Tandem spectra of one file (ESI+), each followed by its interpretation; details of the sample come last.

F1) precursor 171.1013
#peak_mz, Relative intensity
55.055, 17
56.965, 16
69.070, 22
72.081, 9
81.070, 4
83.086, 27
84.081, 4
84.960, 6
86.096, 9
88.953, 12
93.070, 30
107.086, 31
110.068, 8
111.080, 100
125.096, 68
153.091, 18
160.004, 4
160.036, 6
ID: Ion C9H15O3+, likely [M+H]+ of C9H14O3; structure open. (p = 0.92). It comes off at 2.1 min.
Annotated peaks: 153.091: C9H13O2+ (loss of H2O) | 125.096: C8H13O+ (loss of CH2O2) | 111.080: C7H11O+ (loss of C2H4O2) | 107.086: C8H11+ (loss of CH2O2 + H2O) | 93.070: C7H9+ (loss of C2H6O3) | 83.086: C6H11+ (loss of C3H4O3) | 81.070: C6H9+ (loss of C3H6O3) | 69.070: C5H9+ (loss of C4H6O3) | 55.055: C4H7+ (loss of C5H8O3)

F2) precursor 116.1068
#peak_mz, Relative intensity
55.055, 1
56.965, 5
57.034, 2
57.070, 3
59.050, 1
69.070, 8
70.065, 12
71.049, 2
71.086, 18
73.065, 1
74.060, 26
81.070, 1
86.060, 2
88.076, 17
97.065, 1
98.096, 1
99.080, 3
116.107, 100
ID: The ion is C6H14NO+. Class: Fatty Acyls. (p = 1.00). It comes off at 2.2 min.
Annotated peaks: 116.107: C6H14NO+ (precursor) | 99.080: C6H11O+ (loss of NH3) | 88.076: C4H10NO+ (loss of C2H4) | 86.060: C4H8NO+ (loss of C2H6) | 74.060: C3H8NO+ (loss of C3H6) | 73.065: C4H9O+ (loss of C2H5N) | 71.086: C5H11+ (loss of CH3NO) | 71.049: C4H7O+ (loss of C2H7N) | 70.065: C4H8N+ (loss of C2H6O) | 69.070: C5H9+ (loss of CH5NO) | 59.050: C3H7O+ (loss of C3H7N) | 57.070: C4H9+ (loss of C2H5NO) | 57.034: C3H5O+ (loss of C3H9N)

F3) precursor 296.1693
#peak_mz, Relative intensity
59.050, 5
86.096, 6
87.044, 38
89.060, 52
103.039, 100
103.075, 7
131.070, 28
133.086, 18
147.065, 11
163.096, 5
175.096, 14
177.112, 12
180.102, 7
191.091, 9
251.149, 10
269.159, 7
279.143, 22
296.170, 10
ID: The ion is C12H26NO7+. (p = 0.91). It comes off at 2.2 min.
Annotated peaks: 296.170: C12H26NO7+ (precursor) | 279.143: C12H23O7+ (loss of NH3) | 269.159: C11H25O7+ (loss of HCN) | 251.149: C11H23O6+ (loss of CH3NO) | 191.091: C8H15O5+ (loss of C4H11NO2) | 180.102: C10H14NO2+ (loss of C2H12O5) | 177.112: C8H17O4+ (loss of C4H9NO3) | 175.096: C8H15O4+ (loss of C4H11NO3) | 163.096: C7H15O4+ (loss of C5H11NO3) | 147.065: C6H11O4+ (loss of C6H15NO3) | 133.086: C6H13O3+ (loss of C6H13NO4) | 131.070: C6H11O3+ (loss of C6H15NO4) | 103.075: C5H11O2+ (loss of C7H15NO5) | 103.039: C4H7O3+ (loss of C8H19NO4) | 89.060: C4H9O2+ | 87.044: C4H7O2+ | 59.050: C3H7O+

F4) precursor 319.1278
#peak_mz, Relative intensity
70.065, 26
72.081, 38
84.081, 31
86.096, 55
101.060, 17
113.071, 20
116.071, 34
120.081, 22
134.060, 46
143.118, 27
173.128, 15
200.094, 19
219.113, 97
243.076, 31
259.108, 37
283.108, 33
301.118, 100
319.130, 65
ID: Ion C16H19N2O5+, likely [M+H]+ of C16H18N2O5; structure open. (p = 0.83). It comes off at 2.3 min.
Chance of each structure for C16H18N2O5 [M+H]+: O=C(O)CCC(=O)N1CC2OCC(=O)N(c3ccccc3)C2C1 (0.13) | CN1C(=O)C2CC(CN2C(=O)CCC(=O)O)Oc2ccccc21 (0.10) | O=C(O)CCC(=O)N1CCC2COC(=O)N2c2ccccc2C1 (0.04) | not listed (0.73)
Annotated peaks: 319.130: C16H19N2O5+ (precursor) | 301.118: C16H17N2O4+ (loss of H2O) | 283.108: C16H15N2O3+ (loss of 2 H2O) | 259.108: C14H15N2O3+ (loss of C2H4O2) | 243.076: C13H11N2O3+ (loss of C3H8O2) | 219.113: C12H15N2O2+ (loss of C4H4O3) | 200.094: C12H12N2O+• | 134.060: C8H8NO+ (loss of C8H11NO4) | 120.081: C8H10N+ (loss of C8H9NO5) | 116.071: C5H10NO2+ | 113.071: C5H9N2O+ | 101.060: C5H9O2+ | 86.096: C5H12N+ | 84.081: C5H10N+ | 72.081: C4H10N+ | 70.065: C4H8N+

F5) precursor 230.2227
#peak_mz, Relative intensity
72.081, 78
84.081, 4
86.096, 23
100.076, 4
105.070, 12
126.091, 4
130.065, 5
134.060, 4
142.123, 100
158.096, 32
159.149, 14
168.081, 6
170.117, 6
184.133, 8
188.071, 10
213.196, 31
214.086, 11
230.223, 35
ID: Ion C12H28N3O+, likely [M+H]+ of C12H27N3O; structure open. Class: Carboximidic acids and derivatives. (p = 0.98). It comes off at 2.3 min.
Annotated peaks: 230.223: C12H28N3O+ (precursor) | 213.196: C12H25N2O+ (loss of NH3) | 159.149: C8H19N2O+ (loss of C4H9N) | 142.123: C8H16NO+ (loss of C4H12N2) | 126.091: C7H12NO+ (loss of C5H16N2) | 105.070: C8H9+ (loss of C4H19N3O) | 100.076: C5H10NO+ (loss of C7H18N2) | 86.096: C5H12N+ (loss of C7H16N2O) | 72.081: C4H10N+ (loss of C8H18N2O)

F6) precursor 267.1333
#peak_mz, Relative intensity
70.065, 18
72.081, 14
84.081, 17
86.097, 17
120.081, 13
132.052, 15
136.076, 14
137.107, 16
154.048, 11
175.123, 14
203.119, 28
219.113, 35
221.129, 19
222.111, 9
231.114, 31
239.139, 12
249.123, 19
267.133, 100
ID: Ion C13H19N2O4+, likely [M+H]+ of C13H18N2O4; structure open. (p = 0.84). It comes off at 2.4 min.
Chance of each structure for C13H18N2O4 [M+H]+: 2-(4-aminobutanoylamino)-3-(4-hydroxyphenyl)propanoic acid, NCCCC(=O)NC(Cc1ccc(O)cc1)C(=O)O (0.08) | H-Thr-Phe-OH, CC(O)C(N)C(=O)NC(Cc1ccccc1)C(=O)O (0.04) | not listed (0.88)
Annotated peaks: 267.133: C13H19N2O4+ (precursor) | 249.123: C13H17N2O3+ (loss of H2O) | 239.139: C12H19N2O3+ (loss of CO) | 231.114: C13H15N2O2+ (loss of 2 H2O) | 222.111: C12H16NO3+ (loss of CH3NO) | 221.129: C12H17N2O2+ (loss of CH2O2) | 219.113: C12H15N2O2+ (loss of CH4O2) | 203.119: C12H15N2O+ (loss of CH2O2 + H2O) | 175.123: C11H15N2+ (loss of C2H4O4) | 137.107: C8H13N2+ (loss of C5H6O4) | 136.076: C8H10NO+ (loss of C5H9NO3) | 120.081: C8H10N+ (loss of C5H9NO4) | 86.097: C5H12N+ (loss of C8H7NO4) | 84.081: C5H10N+ (loss of C8H9NO4) | 72.081: C4H10N+ (loss of C9H9NO4) | 70.065: C4H8N+ (loss of C9H11NO4)

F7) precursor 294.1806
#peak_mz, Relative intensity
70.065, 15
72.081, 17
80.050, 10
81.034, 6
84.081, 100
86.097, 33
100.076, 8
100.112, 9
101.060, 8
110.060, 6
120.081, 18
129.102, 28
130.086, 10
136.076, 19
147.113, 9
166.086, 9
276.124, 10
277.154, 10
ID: Tentative composition C15H24N3O3+. (p = 0.76). It comes off at 2.4 min.
Annotated peaks: 277.154: C15H21N2O3+ (loss of NH3) | 166.086: C9H12NO2+ (loss of C6H12N2O) | 147.113: C6H15N2O2+ (loss of C9H9NO) | 136.076: C8H10NO+ (loss of C7H14N2O2) | 130.086: C6H12NO2+ (loss of C9H12N2O) | 129.102: C6H13N2O+ (loss of C9H11NO2) | 120.081: C8H10N+ (loss of C7H14N2O3) | 110.060: C6H8NO+ (loss of C9H16N2O2) | 101.060: C5H9O2+ (loss of C10H15N3O) | 100.112: C6H14N+ (loss of C9H10N2O3) | 100.076: C5H10NO+ (loss of C10H14N2O2) | 86.097: C5H12N+ | 84.081: C5H10N+ | 81.034: C5H5O+ | 80.050: C5H6N+ | 72.081: C4H10N+ | 70.065: C4H8N+

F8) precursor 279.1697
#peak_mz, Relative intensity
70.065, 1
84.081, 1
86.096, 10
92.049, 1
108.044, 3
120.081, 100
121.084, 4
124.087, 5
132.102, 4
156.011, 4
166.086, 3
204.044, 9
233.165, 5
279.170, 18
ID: [M+H]+ of H-Phe-Leu-OH (C15H22N2O3); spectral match. CC(C)CC(NC(=O)C(N)Cc1ccccc1)C(=O)O The isomer Phenylalanylisoleucine (CCC(C)C(NC(=O)C(N)Cc1ccccc1)C(=O)O) fits about as well. It comes off at 2.4 min.
Annotated peaks: 279.170: C15H23N2O3+ (precursor) | 233.165: C14H21N2O+ (loss of CH2O2) | 132.102: C6H14NO2+ (loss of C9H9NO) | 120.081: C8H10N+ (loss of C7H13NO3) | 86.096: C5H12N+ (loss of C10H11NO3) | 84.081: C5H10N+ (loss of C10H13NO3) | 70.065: C4H8N+

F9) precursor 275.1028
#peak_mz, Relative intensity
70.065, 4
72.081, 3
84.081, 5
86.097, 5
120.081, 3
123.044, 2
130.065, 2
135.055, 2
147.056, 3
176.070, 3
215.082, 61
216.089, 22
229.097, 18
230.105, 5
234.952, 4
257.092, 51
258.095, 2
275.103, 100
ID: The ion is C14H15N2O4+. (p = 0.95). It comes off at 2.5 min.
Annotated peaks: 275.103: C14H15N2O4+ (precursor) | 257.092: C14H13N2O3+ (loss of H2O) | 229.097: C13H13N2O2+ (loss of CH2O2) | 216.089: C12H12N2O2+• | 215.082: C12H11N2O2+ (loss of C2H4O2) | 176.070: C10H10NO2+ (loss of C4H5NO2) | 147.056: C8H7N2O+ (loss of C6H8O3) | 120.081: C8H10N+ (loss of C6H5NO4) | 84.081: C5H10N+ (loss of C9H5NO4) | 72.081: C4H10N+ | 70.065: C4H8N+

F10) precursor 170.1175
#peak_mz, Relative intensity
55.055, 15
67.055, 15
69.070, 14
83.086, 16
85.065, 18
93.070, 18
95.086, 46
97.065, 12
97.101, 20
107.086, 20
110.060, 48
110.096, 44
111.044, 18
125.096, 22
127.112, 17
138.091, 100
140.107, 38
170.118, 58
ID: The ion is C9H16NO2+. (p = 1.00). It comes off at 2.5 min.
Annotated peaks: 170.118: C9H16NO2+ (precursor) | 140.107: C8H14NO+ (loss of CH2O) | 138.091: C8H12NO+ (loss of CH4O) | 127.112: C8H15O+ (loss of HNCO) | 125.096: C8H13O+ (loss of CH3NO) | 111.044: C6H7O2+ (loss of C3H9N) | 110.096: C7H12N+ (loss of C2H4O2) | 110.060: C6H8NO+ (loss of C3H8O) | 107.086: C8H11+ (loss of CH5NO2) | 97.101: C7H13+ (loss of C2H3NO2) | 97.065: C6H9O+ (loss of C3H7NO) | 95.086: C7H11+ (loss of C2H5NO2) | 93.070: C7H9+ (loss of C2H7NO2) | 85.065: C5H9O+ (loss of C4H7NO) | 83.086: C6H11+ (loss of C3H5NO2) | 69.070: C5H9+ (loss of C4H7NO2) | 67.055: C5H7+ (loss of C4H9NO2) | 55.055: C4H7+ (loss of C5H9NO2)

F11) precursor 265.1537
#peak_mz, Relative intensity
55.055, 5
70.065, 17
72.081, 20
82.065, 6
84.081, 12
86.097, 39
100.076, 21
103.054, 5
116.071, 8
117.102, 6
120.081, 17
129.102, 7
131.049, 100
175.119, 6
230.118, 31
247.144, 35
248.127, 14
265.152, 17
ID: Tentative composition C14H21N2O3+. (p = 0.83). It comes off at 2.5 min.
Annotated peaks: 265.152: C14H21N2O3+ (precursor) | 248.127: C14H18NO3+ (loss of NH3) | 247.144: C14H19N2O2+ (loss of H2O) | 230.118: C14H16NO2+ (loss of H2O + NH3) | 131.049: C9H7O+ (loss of C5H14N2O2) | 129.102: C6H13N2O+ (loss of C8H8O2) | 120.081: C8H10N+ (loss of C6H11NO3) | 117.102: C5H13N2O+ (loss of C9H8O2) | 116.071: C5H10NO2+ (loss of C9H11NO) | 103.054: C8H7+ (loss of C6H14N2O3) | 100.076: C5H10NO+ (loss of C9H11NO2) | 86.097: C5H12N+ (loss of C9H9NO3) | 84.081: C5H10N+ (loss of C9H11NO3) | 82.065: C5H8N+ (loss of C9H13NO3) | 72.081: C4H10N+ (loss of C10H11NO3) | 70.065: C4H8N+ (loss of C10H13NO3)

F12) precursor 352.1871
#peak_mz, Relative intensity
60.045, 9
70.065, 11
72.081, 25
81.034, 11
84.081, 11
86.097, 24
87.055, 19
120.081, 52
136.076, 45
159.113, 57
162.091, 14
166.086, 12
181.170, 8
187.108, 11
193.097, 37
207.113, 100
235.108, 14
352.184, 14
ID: Ion C17H26N3O5+, likely [M+H]+ of C17H25N3O5; structure open. (p = 0.96). It comes off at 2.5 min.
Annotated peaks: 352.184: C17H26N3O5+ (precursor) | 235.108: C12H15N2O3+ (loss of C5H11NO2) | 207.113: C11H15N2O2+ (loss of C6H11NO3) | 193.097: C10H13N2O2+ (loss of C7H13NO3) | 187.108: C8H15N2O3+ (loss of C9H11NO2) | 181.170: C11H21N2+ (loss of C6H5NO5) | 166.086: C9H12NO2+ (loss of C8H14N2O3) | 162.091: C10H12NO+ (loss of C7H14N2O4) | 159.113: C7H15N2O2+ (loss of C10H11NO3) | 136.076: C8H10NO+ | 120.081: C8H10N+ | 87.055: C3H7N2O+ | 86.097: C5H12N+ | 84.081: C5H10N+ | 81.034: C5H5O+ | 72.081: C4H10N+ | 70.065: C4H8N+ | 60.045: C2H6NO+

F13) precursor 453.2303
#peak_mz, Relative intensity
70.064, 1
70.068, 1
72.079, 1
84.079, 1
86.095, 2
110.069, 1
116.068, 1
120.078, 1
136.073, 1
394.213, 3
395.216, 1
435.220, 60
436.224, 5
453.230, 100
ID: Unassigned. It comes off at 2.5 min.

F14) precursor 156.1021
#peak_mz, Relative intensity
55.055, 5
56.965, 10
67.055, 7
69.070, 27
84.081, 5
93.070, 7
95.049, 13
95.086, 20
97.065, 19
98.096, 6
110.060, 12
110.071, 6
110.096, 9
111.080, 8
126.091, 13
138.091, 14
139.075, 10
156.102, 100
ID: The ion is C8H14NO2+. (p = 0.99). It comes off at 2.5 min.
Annotated peaks: 156.102: C8H14NO2+ (precursor) | 139.075: C8H11O2+ (loss of NH3) | 138.091: C8H12NO+ (loss of H2O) | 126.091: C7H12NO+ (loss of CH2O) | 111.080: C7H11O+ (loss of CH3NO) | 110.096: C7H12N+ (loss of CH2O2) | 110.060: C6H8NO+ (loss of C2H6O) | 98.096: C6H12N+ (loss of C2H2O2) | 97.065: C6H9O+ (loss of C2H5NO) | 95.086: C7H11+ (loss of CH3NO2) | 95.049: C6H7O+ (loss of C2H7NO) | 93.070: C7H9+ (loss of CH5NO2) | 84.081: C5H10N+ (loss of C3H4O2) | 69.070: C5H9+ (loss of C3H5NO2) | 67.055: C5H7+ (loss of C3H7NO2) | 55.055: C4H7+ (loss of C4H7NO2)

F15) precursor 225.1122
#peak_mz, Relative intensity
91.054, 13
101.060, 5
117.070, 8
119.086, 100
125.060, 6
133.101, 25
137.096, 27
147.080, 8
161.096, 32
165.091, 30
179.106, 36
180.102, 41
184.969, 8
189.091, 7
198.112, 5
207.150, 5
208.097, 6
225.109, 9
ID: The ion is C12H17O4+. (p = 1.00). It comes off at 2.5 min.
Annotated peaks: 189.091: C12H13O2+ (loss of 2 H2O) | 179.106: C11H15O2+ (loss of CH2O2) | 165.091: C10H13O2+ (loss of C2H4O2) | 161.096: C11H13O+ (loss of CH2O2 + H2O) | 147.080: C10H11O+ (loss of C2H6O3) | 137.096: C9H13O+ (loss of C3H4O3) | 133.101: C10H13+ (loss of C2H4O4) | 125.060: C7H9O2+ (loss of C5H8O2) | 119.086: C9H11+ (loss of C3H6O4) | 117.070: C9H9+ (loss of C3H8O4) | 101.060: C5H9O2+ (loss of C7H8O2) | 91.054: C7H7+ (loss of C5H10O4)

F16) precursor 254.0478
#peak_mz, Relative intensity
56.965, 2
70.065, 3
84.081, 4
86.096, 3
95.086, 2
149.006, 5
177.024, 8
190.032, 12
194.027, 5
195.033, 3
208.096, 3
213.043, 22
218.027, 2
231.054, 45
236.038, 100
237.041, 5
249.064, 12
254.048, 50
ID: The ion is C11H12NO4S+. (p = 0.97). It comes off at 2.6 min.
Annotated peaks: 254.048: C11H12NO4S+ (precursor) | 236.038: C11H10NO3S+ (loss of H2O) | 194.027: C9H8NO2S+ (loss of C2H4O2) | 190.032: C10H8NOS+ (loss of CH2O2 + H2O) | 149.006: C8H5OS+ (loss of C3H7NO3)

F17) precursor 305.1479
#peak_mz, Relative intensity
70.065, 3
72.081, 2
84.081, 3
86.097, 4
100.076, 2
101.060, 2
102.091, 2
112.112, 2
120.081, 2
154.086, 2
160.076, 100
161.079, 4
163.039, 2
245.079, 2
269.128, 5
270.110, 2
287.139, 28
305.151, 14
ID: Ion C16H21N2O4+, likely [M+H]+ of C16H20N2O4; structure open. Class: Indoles and derivatives. (p = 0.98). It comes off at 2.6 min.
Chance of each structure for C16H20N2O4 [M+H]+: O=C(O)CCCCC(=O)NCCc1c[nH]c2ccc(O)cc12 (in silico) (0.20) | not listed (0.80)
Annotated peaks: 305.151: C16H21N2O4+ (precursor) | 287.139: C16H19N2O3+ (loss of H2O) | 269.128: C16H17N2O2+ (loss of 2 H2O) | 160.076: C10H10NO+ (loss of C6H11NO3)

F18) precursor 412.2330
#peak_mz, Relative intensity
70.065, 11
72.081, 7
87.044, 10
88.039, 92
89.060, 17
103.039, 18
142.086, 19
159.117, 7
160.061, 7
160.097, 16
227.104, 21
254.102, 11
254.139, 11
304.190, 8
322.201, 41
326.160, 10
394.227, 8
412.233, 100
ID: The ion is C21H34NO7+. (p = 0.91). It comes off at 2.6 min.
Annotated peaks: 412.233: C21H34NO7+ (precursor) | 326.160: C16H24NO6+ (loss of C5H10O) | 322.201: C18H28NO4+ (loss of C3H6O3) | 304.190: C18H26NO3+ (loss of C3H8O4) | 254.139: C13H20NO4+ (loss of C8H14O3) | 254.102: C12H16NO5+ (loss of C9H18O2) | 160.097: C7H14NO3+ | 160.061: C6H10NO4+ | 159.117: C12H15+ | 142.086: C7H12NO2+ | 103.039: C4H7O3+ | 89.060: C4H9O2+ | 88.039: C3H6NO2+ | 87.044: C4H7O2+ | 72.081: C4H10N+ | 70.065: C4H8N+

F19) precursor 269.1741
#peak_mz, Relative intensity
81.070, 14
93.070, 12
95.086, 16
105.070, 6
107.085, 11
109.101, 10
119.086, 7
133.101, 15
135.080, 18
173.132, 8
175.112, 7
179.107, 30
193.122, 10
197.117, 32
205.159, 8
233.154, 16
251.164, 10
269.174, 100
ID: The ion is C15H25O4+. (p = 1.00). It comes off at 2.7 min.
Annotated peaks: 269.174: C15H25O4+ (precursor) | 251.164: C15H23O3+ (loss of H2O) | 233.154: C15H21O2+ (loss of 2 H2O) | 205.159: C14H21O+ (loss of CH2O2 + H2O) | 197.117: C11H17O3+ (loss of C4H8O) | 193.122: C12H17O2+ (loss of C3H8O2) | 179.107: C11H15O2+ (loss of C4H10O2) | 175.112: C12H15O+ (loss of C3H10O3) | 173.132: C13H17+ (loss of C2H8O4) | 135.080: C9H11O+ (loss of C6H14O3) | 133.101: C10H13+ (loss of C5H12O4) | 119.086: C9H11+ (loss of C6H14O4) | 109.101: C8H13+ (loss of C7H12O4) | 107.085: C8H11+ (loss of C7H14O4) | 105.070: C8H9+ (loss of C7H16O4) | 95.086: C7H11+ (loss of C8H14O4) | 93.070: C7H9+ (loss of C8H16O4) | 81.070: C6H9+ (loss of C9H16O4)

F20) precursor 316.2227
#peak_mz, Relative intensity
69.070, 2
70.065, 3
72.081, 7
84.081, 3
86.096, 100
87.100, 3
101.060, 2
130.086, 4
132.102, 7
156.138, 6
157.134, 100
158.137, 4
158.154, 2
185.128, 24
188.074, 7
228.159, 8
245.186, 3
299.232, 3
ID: Ion C15H30N3O4+, likely [M+H]+ of C15H29N3O4; structure open. (p = 0.99). It comes off at 2.7 min.
Chance of each structure for C15H29N3O4 [M+H]+: Ala-Ile-Ile, CCC(C)C(NC(=O)C(NC(=O)C(C)N)C(C)CC)C(=O)O (0.08) | Ala-Ile-Leu, CCC(C)C(NC(=O)C(C)N)C(=O)NC(CC(C)C)C(=O)O (0.06) | Ala-Leu-Ile, CCC(C)C(NC(=O)C(CC(C)C)NC(=O)C(C)N)C(=O)O (0.05) | Ala-Leu-Leu, CC(C)CC(NC(=O)C(CC(C)C)NC(=O)C(C)N)C(=O)O (0.03) | not listed (0.78)
Annotated peaks: 228.159: C12H22NO3+ (loss of C3H8N2O) | 185.128: C9H17N2O2+ (loss of C6H13NO2) | 157.134: C8H17N2O+ (loss of C7H13NO3) | 156.138: C9H18NO+ (loss of C6H12N2O3) | 132.102: C6H14NO2+ (loss of C9H16N2O2) | 86.096: C5H12N+ | 72.081: C4H10N+

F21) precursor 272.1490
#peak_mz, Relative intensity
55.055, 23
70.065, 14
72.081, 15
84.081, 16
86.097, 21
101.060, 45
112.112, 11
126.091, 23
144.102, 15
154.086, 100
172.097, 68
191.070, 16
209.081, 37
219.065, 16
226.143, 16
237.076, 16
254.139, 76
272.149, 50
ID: Ion C13H22NO5+, likely [M+H]+ of C13H21NO5; structure open. (p = 0.84). It comes off at 2.7 min.
Annotated peaks: 272.149: C13H22NO5+ (precursor) | 254.139: C13H20NO4+ (loss of H2O) | 226.143: C12H20NO3+ (loss of CH2O2) | 209.081: C11H13O4+ (loss of C2H9NO) | 191.070: C11H11O3+ (loss of C2H11NO2) | 172.097: C8H14NO3+ (loss of C5H8O2) | 154.086: C8H12NO2+ (loss of C5H10O3) | 144.102: C7H14NO2+ (loss of C6H8O3) | 126.091: C7H12NO+ (loss of C6H10O4) | 112.112: C7H14N+ (loss of C6H8O5) | 101.060: C5H9O2+ (loss of C8H13NO3) | 86.097: C5H12N+ (loss of C8H10O5) | 84.081: C5H10N+ (loss of C8H12O5) | 72.081: C4H10N+ | 70.065: C4H8N+ | 55.055: C4H7+

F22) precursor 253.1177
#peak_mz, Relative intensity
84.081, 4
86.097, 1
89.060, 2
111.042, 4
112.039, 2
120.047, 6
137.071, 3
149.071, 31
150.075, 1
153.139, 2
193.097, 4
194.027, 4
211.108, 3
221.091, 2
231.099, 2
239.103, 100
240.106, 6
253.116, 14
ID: Ion C12H17N2O4+, likely [M+H]+ of C12H16N2O4; structure open. (p = 0.92). It comes off at 2.7 min.
Annotated peaks: 253.116: C12H17N2O4+ (precursor) | 239.103: C11H15N2O4+ (loss of CH2) | 149.071: C8H9N2O+ (loss of C4H8O3) | 84.081: C5H10N+ (loss of C7H7NO4)

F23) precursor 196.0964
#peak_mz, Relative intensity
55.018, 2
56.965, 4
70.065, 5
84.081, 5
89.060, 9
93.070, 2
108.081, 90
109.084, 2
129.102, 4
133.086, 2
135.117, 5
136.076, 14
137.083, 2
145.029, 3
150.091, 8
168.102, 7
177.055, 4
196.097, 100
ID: Ion C10H14NO3+, likely [M+H]+ of C10H13NO3; structure open. (p = 0.88). It comes off at 2.8 min.
Chance of each structure for C10H13NO3 [M+H]+: 3-(5-formyl-2,4-dimethyl-1H-pyrrol-3-yl)propanoic acid, Cc1[nH]c(C=O)c(C)c1CCC(=O)O (0.47) | 3-(2-formyl-4,5-dimethyl-1H-pyrrol-3-yl)propanoic acid, Cc1[nH]c(C=O)c(CCC(=O)O)c1C (0.04) | 3-(4-ethyl-5-formyl-1H-pyrrol-3-yl)propanoic acid, CCc1c(CCC(=O)O)c[nH]c1C=O (0.03) | 3-(3-formyl-2,4-dimethylpyrrol-1-yl)propanoic acid, Cc1cn(CCC(=O)O)c(C)c1C=O (0.03) | not listed (0.43)
Annotated peaks: 196.097: C10H14NO3+ (precursor) | 168.102: C9H14NO2+ (loss of CO) | 150.091: C9H12NO+ (loss of CH2O2) | 136.076: C8H10NO+ (loss of C2H4O2) | 108.081: C7H10N+ (loss of C3H4O3) | 89.060: C4H9O2+ (loss of C6H5NO) | 84.081: C5H10N+ (loss of C5H4O3) | 70.065: C4H8N+ (loss of C6H6O3)

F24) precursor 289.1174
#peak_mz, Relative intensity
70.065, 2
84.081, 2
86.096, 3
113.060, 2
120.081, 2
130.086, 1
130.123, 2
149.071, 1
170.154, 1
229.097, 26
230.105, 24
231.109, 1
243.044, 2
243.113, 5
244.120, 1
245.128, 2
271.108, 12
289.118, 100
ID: C15H17N2O4+ fits the precursor and fragments; [M+H]+ of C15H16N2O4. Structure not assigned. It comes off at 2.8 min.
Annotated peaks: 289.118: C15H17N2O4+ (precursor) | 271.108: C15H15N2O3+ (loss of H2O) | 245.128: C14H17N2O2+ (loss of CO2) | 243.113: C14H15N2O2+ (loss of CH2O2) | 230.105: C13H14N2O2+• | 229.097: C13H13N2O2+ (loss of C2H4O2) | 149.071: C8H9N2O+ (loss of C7H8O3) | 130.086: C6H12NO2+ (loss of C9H5NO2) | 120.081: C8H10N+ (loss of C7H7NO4) | 113.060: C6H9O2+ (loss of C9H8N2O2) | 86.096: C5H12N+ | 84.081: C5H10N+ | 70.065: C4H8N+

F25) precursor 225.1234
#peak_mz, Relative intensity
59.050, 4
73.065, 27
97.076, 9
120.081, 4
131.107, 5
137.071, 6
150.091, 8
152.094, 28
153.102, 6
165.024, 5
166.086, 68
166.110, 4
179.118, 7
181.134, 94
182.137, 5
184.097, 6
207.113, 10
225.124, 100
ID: Ion C11H17N2O3+, likely [M+H]+ of C11H16N2O3; structure open. (p = 0.91). It comes off at 2.8 min.
Annotated peaks: 225.124: C11H17N2O3+ (precursor) | 207.113: C11H15N2O2+ (loss of H2O) | 184.097: C9H14NO3+ (loss of C2H3N) | 181.134: C10H17N2O+ (loss of CO2) | 179.118: C10H15N2O+ (loss of CH2O2) | 166.086: C9H12NO2+ (loss of C2H5NO) | 153.102: C8H13N2O+ (loss of C3H4O2) | 152.094: C8H12N2O+• | 150.091: C9H12NO+ (loss of C2H5NO2) | 137.071: C7H9N2O+ (loss of C4H8O2) | 131.107: C7H15O2+ (loss of C4H2N2O) | 120.081: C8H10N+ (loss of C3H7NO3) | 97.076: C5H9N2+ (loss of C6H8O3) | 73.065: C4H9O+ (loss of C7H8N2O2) | 59.050: C3H7O+ (loss of C8H10N2O2)

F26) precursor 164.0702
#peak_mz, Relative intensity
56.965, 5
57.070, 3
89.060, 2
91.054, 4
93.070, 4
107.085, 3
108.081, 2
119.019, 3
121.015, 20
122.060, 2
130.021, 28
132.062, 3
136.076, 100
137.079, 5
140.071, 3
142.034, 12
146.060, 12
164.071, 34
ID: The ion is C9H10NO2+. (p = 0.99). It comes off at 2.8 min.
Annotated peaks: 164.071: C9H10NO2+ (precursor) | 146.060: C9H8NO+ (loss of H2O) | 136.076: C8H10NO+ (loss of CO)

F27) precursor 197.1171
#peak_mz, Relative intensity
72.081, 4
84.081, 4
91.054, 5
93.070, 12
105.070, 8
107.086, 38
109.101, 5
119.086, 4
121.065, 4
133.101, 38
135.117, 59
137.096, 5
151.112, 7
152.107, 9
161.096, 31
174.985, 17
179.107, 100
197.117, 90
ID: Loliolide, C11H16O3, [M+H]+, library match (level 2). SMILES CC1(C)CC(O)CC2(C)OC(=O)C=C12. It comes off at 2.9 min.
Annotated peaks: 197.117: C11H17O3+ (precursor) | 179.107: C11H15O2+ (loss of H2O) | 161.096: C11H13O+ (loss of 2 H2O) | 151.112: C10H15O+ (loss of CH2O2) | 137.096: C9H13O+ (loss of C2H4O2) | 135.117: C10H15+ (loss of CH2O3) | 133.101: C10H13+ (loss of CH2O2 + H2O) | 121.065: C8H9O+ (loss of C3H8O2) | 119.086: C9H11+ (loss of C2H6O3) | 109.101: C8H13+ (loss of C3H4O3) | 107.086: C8H11+ (loss of C3H6O3) | 105.070: C8H9+ (loss of C3H8O3) | 93.070: C7H9+ (loss of C4H8O3) | 91.054: C7H7+ (loss of C4H10O3)

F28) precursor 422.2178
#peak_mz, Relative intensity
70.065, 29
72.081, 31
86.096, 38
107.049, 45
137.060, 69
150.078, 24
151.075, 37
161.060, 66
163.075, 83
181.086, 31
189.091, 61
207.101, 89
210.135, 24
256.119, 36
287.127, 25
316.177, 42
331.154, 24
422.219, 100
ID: The ion is C22H32NO7+. (p = 0.99). It comes off at 2.9 min.
Annotated peaks: 422.219: C22H32NO7+ (precursor) | 331.154: C19H23O5+ (loss of C3H9NO2) | 316.177: C15H26NO6+ (loss of C7H6O) | 287.127: C17H19O4+ (loss of C5H13NO3) | 256.119: C12H18NO5+ (loss of C10H14O2) | 207.101: C12H15O3+ | 189.091: C12H13O2+ | 181.086: C10H13O3+ | 163.075: C10H11O2+ | 161.060: C10H9O2+ | 151.075: C9H11O2+ | 137.060: C8H9O2+ | 107.049: C7H7O+

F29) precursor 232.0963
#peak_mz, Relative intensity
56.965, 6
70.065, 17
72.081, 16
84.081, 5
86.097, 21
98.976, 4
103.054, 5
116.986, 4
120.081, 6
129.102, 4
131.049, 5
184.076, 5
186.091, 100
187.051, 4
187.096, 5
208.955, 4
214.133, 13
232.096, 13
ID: The ion is C13H14NO3+. (p = 0.98). It comes off at 2.9 min.
Chance of each structure for C13H13NO3 [M+H]+: O=C(O)C(Cc1ccccc1)N1CC=CC1=O (in silico) (0.14) | 2-(furan-2-ylamino)-3-phenylpropanoic acid, O=C(O)C(Cc1ccccc1)Nc1ccco1 (0.10) | not listed (0.76)
Annotated peaks: 232.096: C13H14NO3+ (precursor) | 186.091: C12H12NO+ (loss of CH2O2) | 184.076: C12H10NO+ (loss of CH4O2) | 131.049: C9H7O+ (loss of C4H7NO2) | 120.081: C8H10N+ (loss of C5H4O3) | 103.054: C8H7+ (loss of C5H7NO3) | 84.081: C5H10N+ (loss of C8H4O3) | 70.065: C4H8N+ (loss of C9H6O3)

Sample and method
Sample origin: Homo sapiens
Mass spectrometer: Q Exactive
Study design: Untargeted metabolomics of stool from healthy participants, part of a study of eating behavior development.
Sample: clinical group: healthy; method: C18 RP-UHPLC, Q Exactive, positive mode; material: stool; extract: ethanol-water (9:1)
Study: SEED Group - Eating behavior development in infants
